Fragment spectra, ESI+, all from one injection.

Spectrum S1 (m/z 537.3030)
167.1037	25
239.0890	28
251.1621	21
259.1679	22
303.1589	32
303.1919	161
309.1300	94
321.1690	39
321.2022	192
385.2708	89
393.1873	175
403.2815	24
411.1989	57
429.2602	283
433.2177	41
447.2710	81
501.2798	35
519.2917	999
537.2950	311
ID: C27H46NaO9+; most likely C27H46O9 as [M+Na]+. No structure assigned. Retention time: 985 s.
Annotated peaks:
519.2917 C27H44NaO8+ (loss of H2O)
447.2710 C24H40NaO6+ (loss of C3H6O3)
433.2177 C22H34NaO7+
429.2602 C24H38NaO5+
411.1989 C19H32NaO8+
393.1873 C19H30NaO7+
385.2708 C23H38NaO3+
321.2022 C17H30NaO4+
309.1300 C14H22NaO6+
303.1919 C17H28NaO3+

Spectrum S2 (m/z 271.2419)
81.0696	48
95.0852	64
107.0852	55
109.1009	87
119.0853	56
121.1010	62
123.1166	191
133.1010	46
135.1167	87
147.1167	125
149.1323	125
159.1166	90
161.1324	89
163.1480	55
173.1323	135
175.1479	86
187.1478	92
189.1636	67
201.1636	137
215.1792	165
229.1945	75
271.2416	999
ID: Ion formula C20H31+; adduct and structure open. Retention time: 993 s.
Annotated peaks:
271.2416 precursor
229.1945 C17H25+ (loss of C3H6)
215.1792 C16H23+ (loss of C4H8)
201.1636 C15H21+ (loss of C5H10)
189.1636 C14H21+ (loss of C6H10)
187.1478 C14H19+ (loss of C6H12)
175.1479 C13H19+ (loss of C7H12)
173.1323 C13H17+ (loss of C7H14)
163.1480 C12H19+
161.1324 C12H17+
159.1166 C12H15+
149.1323 C11H17+
147.1167 C11H15+
135.1167 C10H15+
133.1010 C10H13+
123.1166 C9H15+
121.1010 C9H13+
119.0853 C9H11+
109.1009 C8H13+
107.0852 C8H11+
95.0852 C7H11+
81.0696 C6H9+

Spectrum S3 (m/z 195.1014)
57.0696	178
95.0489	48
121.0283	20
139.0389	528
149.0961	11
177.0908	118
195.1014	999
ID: Ion formula C11H15O3+; adduct and structure open. Likely class: Benzene and substituted derivatives. Retention time: 1000 s.
Annotated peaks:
195.1014 precursor
177.0908 C11H13O2+ (loss of H2O)
139.0389 C7H7O3+ (loss of C4H8)
95.0489 C6H7O+
57.0696 C4H9+

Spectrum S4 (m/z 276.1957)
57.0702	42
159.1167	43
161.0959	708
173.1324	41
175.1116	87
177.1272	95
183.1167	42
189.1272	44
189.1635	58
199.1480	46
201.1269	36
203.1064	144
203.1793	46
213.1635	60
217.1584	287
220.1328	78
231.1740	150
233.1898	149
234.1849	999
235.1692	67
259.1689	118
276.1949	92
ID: Ion formula C17H26NO2+; adduct and structure open. Retention time: 1014 s.
Annotated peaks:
276.1949 precursor
259.1689 C17H23O2+ (loss of NH3)
235.1692 C15H23O2+ (loss of C2H3N)
234.1849 C15H24NO+ (loss of C2H2O)
233.1898 C16H25O+ (loss of HNCO)
231.1740 C16H23O+ (loss of CH3NO)
220.1328 C13H18NO2+ (loss of C4H8)
217.1584 C15H21O+ (loss of C2H5NO)
213.1635 C16H21+ (loss of CH5NO2)
203.1793 C15H23+ (loss of C2H3NO2)
203.1064 C13H15O2+ (loss of C4H11N)
199.1480 C15H19+ (loss of C2H7NO2)
189.1635 C14H21+ (loss of C3H5NO2)
189.1272 C13H17O+ (loss of C4H9NO)
183.1167 C14H15+ (loss of C3H11NO2)
177.1272 C12H17O+ (loss of C5H9NO)
175.1116 C12H15O+
173.1324 C13H17+
161.0959 C11H13O+
159.1167 C12H15+
57.0702 C4H9+

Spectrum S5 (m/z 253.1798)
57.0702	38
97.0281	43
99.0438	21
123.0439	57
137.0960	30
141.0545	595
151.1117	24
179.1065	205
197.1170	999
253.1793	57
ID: C15H25O3+; most likely C15H24O3 as [M+H]+. No structure assigned. Retention time: 1015 s.
Annotated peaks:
253.1793 precursor
197.1170 C11H17O3+ (loss of C4H8)
179.1065 C11H15O2+ (loss of C4H10O)
141.0545 C7H9O3+
123.0439 C7H7O2+
97.0281 C5H5O2+
Ranked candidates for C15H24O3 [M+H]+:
9% 5,7-ditert-butyl-8-oxabicyclo[3.2.1]octane-3,6-dione, CC(C)(C)C1C(=O)C2(C(C)(C)C)CC(=O)CC1O2
4% CC(C)(C)CC(=O)C=CC=CC(=O)OC(C)(C)C (in silico)
87% not listed

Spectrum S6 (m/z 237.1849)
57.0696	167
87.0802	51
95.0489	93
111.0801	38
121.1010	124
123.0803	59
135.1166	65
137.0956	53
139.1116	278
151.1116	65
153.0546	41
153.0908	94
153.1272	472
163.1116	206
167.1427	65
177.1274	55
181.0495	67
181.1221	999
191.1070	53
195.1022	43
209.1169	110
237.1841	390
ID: Ion formula C15H25O2+; adduct and structure open. Retention time: 1020 s.
Annotated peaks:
237.1841 precursor
181.1221 C11H17O2+ (loss of C4H8)
177.1274 C12H17O+ (loss of C3H8O)
167.1427 C11H19O+ (loss of C4H6O)
163.1116 C11H15O+ (loss of C4H10O)
153.1272 C10H17O+ (loss of C5H8O)
153.0908 C9H13O2+ (loss of C6H12)
151.1116 C10H15O+ (loss of C5H10O)
139.1116 C9H15O+ (loss of C6H10O)
137.0956 C9H13O+
135.1166 C10H15+
123.0803 C8H11O+
121.1010 C9H13+
95.0489 C6H7O+
87.0802 C5H11O+
57.0696 C4H9+

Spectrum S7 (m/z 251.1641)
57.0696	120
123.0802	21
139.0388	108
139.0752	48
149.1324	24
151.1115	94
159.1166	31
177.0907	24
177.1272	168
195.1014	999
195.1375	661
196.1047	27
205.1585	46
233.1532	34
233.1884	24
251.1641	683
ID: Ion formula C15H23O3+; adduct and structure open. Retention time: 1022 s.
Annotated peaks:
251.1641 precursor
205.1585 C14H21O+ (loss of CH2O2)
195.1375 C12H19O2+ (loss of C3H4O)
195.1014 C11H15O3+ (loss of C4H8)
177.1272 C12H17O+ (loss of C3H6O2)
151.1115 C10H15O+
139.0752 C8H11O2+
139.0388 C7H7O3+
57.0696 C4H9+

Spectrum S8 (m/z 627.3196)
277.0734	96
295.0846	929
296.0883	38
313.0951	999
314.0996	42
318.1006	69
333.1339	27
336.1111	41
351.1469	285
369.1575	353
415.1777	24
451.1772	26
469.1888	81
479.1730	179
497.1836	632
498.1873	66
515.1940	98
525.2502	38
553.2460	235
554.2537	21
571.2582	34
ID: No annotation. Retention time: 1027 s.

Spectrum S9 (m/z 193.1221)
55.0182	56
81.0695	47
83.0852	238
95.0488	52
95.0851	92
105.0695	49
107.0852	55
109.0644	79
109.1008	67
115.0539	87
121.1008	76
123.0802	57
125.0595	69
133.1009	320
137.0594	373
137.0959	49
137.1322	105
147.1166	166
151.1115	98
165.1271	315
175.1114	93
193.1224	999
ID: Ion formula C12H17O2+; adduct and structure open. Retention time: 1027 s.
Annotated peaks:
193.1224 precursor
175.1114 C12H15O+ (loss of H2O)
165.1271 C11H17O+ (loss of CO)
151.1115 C10H15O+ (loss of C2H2O)
147.1166 C11H15+ (loss of CH2O2)
137.1322 C10H17+ (loss of C2O2)
137.0959 C9H13O+ (loss of C3H4O)
137.0594 C8H9O2+ (loss of C4H8)
133.1009 C10H13+ (loss of C2H4O2)
125.0595 C7H9O2+ (loss of C5H8)
123.0802 C8H11O+ (loss of C4H6O)
121.1008 C9H13+ (loss of C3H4O2)
115.0539 C9H7+ (loss of C3H10O2)
109.1008 C8H13+ (loss of C4H4O2)
109.0644 C7H9O+ (loss of C5H8O)
107.0852 C8H11+ (loss of C4H6O2)
105.0695 C8H9+ (loss of C4H8O2)
95.0851 C7H11+ (loss of C5H6O2)
95.0488 C6H7O+ (loss of C6H10O)
83.0852 C6H11+
81.0695 C6H9+
55.0182 C3H3O+

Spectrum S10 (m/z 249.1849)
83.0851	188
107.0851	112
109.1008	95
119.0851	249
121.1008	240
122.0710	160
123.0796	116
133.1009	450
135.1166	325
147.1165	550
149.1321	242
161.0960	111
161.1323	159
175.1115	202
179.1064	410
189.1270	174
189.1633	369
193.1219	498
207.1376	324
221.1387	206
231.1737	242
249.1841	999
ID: Ion formula C16H25O2+; adduct and structure open. Retention time: 1039 s.
Annotated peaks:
249.1841 precursor
231.1737 C16H23O+ (loss of H2O)
207.1376 C13H19O2+ (loss of C3H6)
193.1219 C12H17O2+ (loss of C4H8)
189.1633 C14H21+ (loss of C2H4O2)
189.1270 C13H17O+ (loss of C3H8O)
179.1064 C11H15O2+ (loss of C5H10)
175.1115 C12H15O+ (loss of C4H10O)
161.1323 C12H17+ (loss of C4H8O2)
161.0960 C11H13O+ (loss of C5H12O)
149.1321 C11H17+
147.1165 C11H15+
135.1166 C10H15+
133.1009 C10H13+
123.0796 C8H11O+
121.1008 C9H13+
119.0851 C9H11+
109.1008 C8H13+
107.0851 C8H11+
83.0851 C6H11+

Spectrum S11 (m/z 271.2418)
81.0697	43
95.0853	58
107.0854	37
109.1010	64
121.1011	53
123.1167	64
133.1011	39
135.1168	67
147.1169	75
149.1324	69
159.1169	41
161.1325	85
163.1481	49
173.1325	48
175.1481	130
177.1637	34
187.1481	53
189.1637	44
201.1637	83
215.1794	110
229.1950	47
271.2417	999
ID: Ion formula C20H31+; adduct and structure open. Retention time: 1043 s.
Annotated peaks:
271.2417 precursor
229.1950 C17H25+ (loss of C3H6)
215.1794 C16H23+ (loss of C4H8)
201.1637 C15H21+ (loss of C5H10)
189.1637 C14H21+ (loss of C6H10)
187.1481 C14H19+ (loss of C6H12)
177.1637 C13H21+ (loss of C7H10)
175.1481 C13H19+ (loss of C7H12)
173.1325 C13H17+ (loss of C7H14)
163.1481 C12H19+
161.1325 C12H17+
159.1169 C12H15+
149.1324 C11H17+
147.1169 C11H15+
135.1168 C10H15+
133.1011 C10H13+
123.1167 C9H15+
121.1011 C9H13+
109.1010 C8H13+
107.0854 C8H11+
95.0853 C7H11+
81.0697 C6H9+

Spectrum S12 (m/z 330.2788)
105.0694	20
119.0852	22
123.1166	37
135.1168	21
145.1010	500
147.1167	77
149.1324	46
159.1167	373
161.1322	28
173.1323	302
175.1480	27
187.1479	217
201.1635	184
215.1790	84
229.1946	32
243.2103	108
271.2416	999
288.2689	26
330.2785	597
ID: Ion formula C22H36NO+; adduct and structure open. Retention time: 1054 s.
Annotated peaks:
330.2785 precursor
271.2416 C20H31+ (loss of C2H5NO)
243.2103 C18H27+ (loss of C4H9NO)
215.1790 C16H23+
201.1635 C15H21+
187.1479 C14H19+
173.1323 C13H17+
159.1167 C12H15+
149.1324 C11H17+
147.1167 C11H15+
145.1010 C11H13+

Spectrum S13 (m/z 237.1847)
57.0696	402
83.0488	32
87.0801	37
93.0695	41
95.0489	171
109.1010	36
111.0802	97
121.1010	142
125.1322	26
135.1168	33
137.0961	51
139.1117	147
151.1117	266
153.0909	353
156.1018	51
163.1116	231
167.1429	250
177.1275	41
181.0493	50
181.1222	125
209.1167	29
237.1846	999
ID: Ion formula C15H25O2+; adduct and structure open. Retention time: 1058 s.
Annotated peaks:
237.1846 precursor
181.1222 C11H17O2+ (loss of C4H8)
177.1275 C12H17O+ (loss of C3H8O)
167.1429 C11H19O+ (loss of C4H6O)
163.1116 C11H15O+ (loss of C4H10O)
153.0909 C9H13O2+ (loss of C6H12)
151.1117 C10H15O+ (loss of C5H10O)
139.1117 C9H15O+ (loss of C6H10O)
137.0961 C9H13O+
135.1168 C10H15+
125.1322 C9H17+
121.1010 C9H13+
111.0802 C7H11O+
109.1010 C8H13+
95.0489 C6H7O+
93.0695 C7H9+
87.0801 C5H11O+
83.0488 C5H7O+
57.0696 C4H9+

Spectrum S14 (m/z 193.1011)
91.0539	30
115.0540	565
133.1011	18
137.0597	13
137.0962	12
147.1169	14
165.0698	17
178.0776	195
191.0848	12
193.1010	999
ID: Ion formula C15H13+; adduct and structure open. Retention time: 1062 s.
Annotated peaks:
193.1010 precursor
178.0776 C14H10+•
115.0540 C9H7+ (loss of C6H6)
91.0539 C7H7+

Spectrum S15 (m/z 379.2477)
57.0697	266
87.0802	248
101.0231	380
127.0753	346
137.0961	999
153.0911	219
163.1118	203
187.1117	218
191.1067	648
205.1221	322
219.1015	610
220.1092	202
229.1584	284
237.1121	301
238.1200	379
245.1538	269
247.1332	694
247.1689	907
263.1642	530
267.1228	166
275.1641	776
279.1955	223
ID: Ion formula C22H35O5+; adduct and structure open. Retention time: 1063 s.
Annotated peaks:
279.1955 C17H27O3+
275.1641 C17H23O3+
267.1228 C14H19O5+
263.1642 C16H23O3+
247.1689 C16H23O2+
247.1332 C15H19O3+
245.1538 C16H21O2+
238.1200 C13H18O4+•
237.1121 C13H17O4+
229.1584 C16H21O+
220.1092 C13H16O3+•
219.1015 C13H15O3+
205.1221 C13H17O2+
191.1067 C12H15O2+
187.1117 C13H15O+
163.1118 C11H15O+
153.0911 C9H13O2+
137.0961 C9H13O+
127.0753 C7H11O2+
101.0231 C4H5O3+
87.0802 C5H11O+
57.0697 C4H9+

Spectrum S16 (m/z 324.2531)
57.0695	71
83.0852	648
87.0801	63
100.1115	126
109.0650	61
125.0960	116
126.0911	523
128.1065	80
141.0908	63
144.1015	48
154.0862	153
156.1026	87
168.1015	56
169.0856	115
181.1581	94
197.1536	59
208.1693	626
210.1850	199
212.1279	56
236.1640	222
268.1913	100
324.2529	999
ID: C19H34NO3+; most likely C19H33NO3 as [M+H]+. No structure assigned. Retention time: 1064 s.
Annotated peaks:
324.2529 precursor
236.1640 C14H22NO2+ (loss of C5H12O)
212.1279 C11H18NO3+
210.1850 C13H24NO+
208.1693 C13H22NO+
197.1536 C12H21O2+
181.1581 C12H21O+
169.0856 C9H13O3+
168.1015 C9H14NO2+
156.1026 C8H14NO2+
154.0862 C8H12NO2+
144.1015 C7H14NO2+
141.0908 C8H13O2+
128.1065 C7H14NO+
126.0911 C7H12NO+
125.0960 C8H13O+
109.0650 C7H9O+
100.1115 C6H14N+
87.0801 C5H11O+
83.0852 C6H11+
57.0695 C4H9+

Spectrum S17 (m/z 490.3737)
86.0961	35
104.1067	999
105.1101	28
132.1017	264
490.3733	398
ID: Ion formula C26H52NO7+; adduct and structure open. Retention time: 1067 s.
Annotated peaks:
490.3733 precursor
132.1017 C6H14NO2+
104.1067 C5H14NO+

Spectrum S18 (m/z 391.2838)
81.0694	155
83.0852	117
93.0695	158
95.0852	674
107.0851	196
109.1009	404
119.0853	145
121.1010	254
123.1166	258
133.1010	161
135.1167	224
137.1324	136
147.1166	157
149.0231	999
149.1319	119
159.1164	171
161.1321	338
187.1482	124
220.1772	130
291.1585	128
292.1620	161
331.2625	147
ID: Ion formula C24H39O4+; adduct and structure open. Retention time: 1068 s.
Annotated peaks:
331.2625 C22H35O2+ (loss of C2H4O2)
291.1585 C17H23O4+
187.1482 C14H19+
161.1321 C12H17+
159.1164 C12H15+
149.1319 C11H17+
149.0231 C8H5O3+
147.1166 C11H15+
137.1324 C10H17+
135.1167 C10H15+
133.1010 C10H13+
123.1166 C9H15+
121.1010 C9H13+
119.0853 C9H11+
109.1009 C8H13+
107.0851 C8H11+
95.0852 C7H11+
93.0695 C7H9+
83.0852 C6H11+
81.0694 C6H9+

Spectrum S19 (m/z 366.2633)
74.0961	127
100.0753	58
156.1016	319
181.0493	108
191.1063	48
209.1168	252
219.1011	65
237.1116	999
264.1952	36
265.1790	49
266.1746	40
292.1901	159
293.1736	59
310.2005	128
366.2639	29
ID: Tentative composition C21H36NO4+. Retention time: 1071 s.
Annotated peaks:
366.2639 precursor
310.2005 C17H28NO4+ (loss of C4H8)
293.1736 C17H25O4+ (loss of C4H11N)
292.1901 C17H26NO3+ (loss of C4H10O)
266.1746 C15H24NO3+
265.1790 C16H25O3+
237.1116 C13H17O4+
209.1168 C12H17O3+
191.1063 C12H15O2+
181.0493 C9H9O4+
156.1016 C8H14NO2+
100.0753 C5H10NO+
74.0961 C4H12N+

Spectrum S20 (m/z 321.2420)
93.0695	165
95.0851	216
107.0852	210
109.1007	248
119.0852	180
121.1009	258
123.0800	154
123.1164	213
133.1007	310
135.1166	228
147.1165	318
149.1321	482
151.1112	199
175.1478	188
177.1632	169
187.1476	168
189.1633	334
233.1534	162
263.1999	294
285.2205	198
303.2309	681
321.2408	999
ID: Ion formula C20H33O3+; adduct and structure open. Retention time: 1073 s.
Annotated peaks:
321.2408 precursor
303.2309 C20H31O2+ (loss of H2O)
285.2205 C20H29O+ (loss of 2 H2O)
263.1999 C17H27O2+ (loss of C3H6O)
233.1534 C15H21O2+ (loss of C5H12O)
189.1633 C14H21+
187.1476 C14H19+
177.1632 C13H21+
175.1478 C13H19+
151.1112 C10H15O+
149.1321 C11H17+
147.1165 C11H15+
135.1166 C10H15+
133.1007 C10H13+
123.1164 C9H15+
123.0800 C8H11O+
121.1009 C9H13+
119.0852 C9H11+
109.1007 C8H13+
107.0852 C8H11+
95.0851 C7H11+
93.0695 C7H9+

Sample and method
Organism: Ostreopsis
Instrument: LTQ Orbitrap Elite
Extract: PPL solid phase extraction at pH 8
Material: culture supernatant
Project: Non-targted LC-MS/MS of Ostreopsis exometabolome from culture PPL extracts and PLTX standard
Keywords: Ostreopsis, DOM, exometabolome
Accession: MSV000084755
